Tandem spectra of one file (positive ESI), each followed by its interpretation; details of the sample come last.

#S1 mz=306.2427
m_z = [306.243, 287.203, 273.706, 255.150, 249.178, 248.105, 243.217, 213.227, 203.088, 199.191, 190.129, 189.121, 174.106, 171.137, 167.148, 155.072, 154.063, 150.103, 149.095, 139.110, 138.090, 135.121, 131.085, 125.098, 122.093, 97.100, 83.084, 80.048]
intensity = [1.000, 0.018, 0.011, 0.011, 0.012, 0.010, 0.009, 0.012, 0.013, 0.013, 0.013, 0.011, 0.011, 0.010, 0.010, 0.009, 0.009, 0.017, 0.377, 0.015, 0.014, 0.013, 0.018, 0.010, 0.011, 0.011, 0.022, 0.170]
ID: Ion formula C19H32NO2+; adduct and structure open. Observed at 3.3 min.
Peaks: 131.085: C10H11+ | 149.095: C10H13O+ | 306.243: C19H32NO2+ precursor

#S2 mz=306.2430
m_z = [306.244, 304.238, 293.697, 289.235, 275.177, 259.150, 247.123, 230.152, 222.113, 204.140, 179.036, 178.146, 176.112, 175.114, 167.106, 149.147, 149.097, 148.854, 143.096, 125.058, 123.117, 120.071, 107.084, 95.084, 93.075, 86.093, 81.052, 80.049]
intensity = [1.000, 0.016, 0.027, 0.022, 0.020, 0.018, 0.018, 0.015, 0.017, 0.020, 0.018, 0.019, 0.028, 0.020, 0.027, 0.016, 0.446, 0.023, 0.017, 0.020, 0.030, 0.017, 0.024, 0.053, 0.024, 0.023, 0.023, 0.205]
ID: Ion formula C19H32NO2+; adduct and structure open. Observed at 3.3 min.
Peaks: 80.049: C5H6N+ | 123.117: C9H15+ | 149.097: C10H13O+ | 167.106: C10H15O2+ | 306.244: C19H32NO2+ precursor

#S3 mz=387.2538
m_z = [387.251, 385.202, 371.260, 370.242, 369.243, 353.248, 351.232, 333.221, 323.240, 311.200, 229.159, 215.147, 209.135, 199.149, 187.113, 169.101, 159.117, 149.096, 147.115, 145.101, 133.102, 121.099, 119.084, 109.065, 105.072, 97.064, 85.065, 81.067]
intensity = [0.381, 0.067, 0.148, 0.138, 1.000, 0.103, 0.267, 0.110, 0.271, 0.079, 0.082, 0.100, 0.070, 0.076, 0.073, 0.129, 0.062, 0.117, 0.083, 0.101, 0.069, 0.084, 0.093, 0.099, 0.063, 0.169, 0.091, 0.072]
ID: Ion formula C24H35O4+; adduct and structure open. Observed at 3.4 min.
Peaks: 85.065: C5H9O+ | 97.064: C6H9O+ | 109.065: C7H9O+ | 133.102: C10H13+ | 145.101: C11H13+ | 149.096: C10H13O+ | 159.117: C12H15+ | 169.101: C13H13+ | 187.113: C13H15O+ | 199.149: C15H19+ | 229.159: C16H21O+ | 311.200: C21H27O2+ (C3H8O2 lost) | 333.221: C24H29O+ (3 H2O lost) | 351.232: C24H31O2+ (2 H2O lost) | 369.243: C24H33O3+ (H2O lost) | 387.251: C24H35O4+ precursor

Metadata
Sample origin: Homo sapiens
Mass spectrometer: maXis
Study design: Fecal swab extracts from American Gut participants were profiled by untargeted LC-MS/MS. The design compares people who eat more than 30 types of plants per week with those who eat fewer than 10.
Extract: 90% ethanol-water
Material: feces (swab extract)
Title: AMG Veg 500 09222016
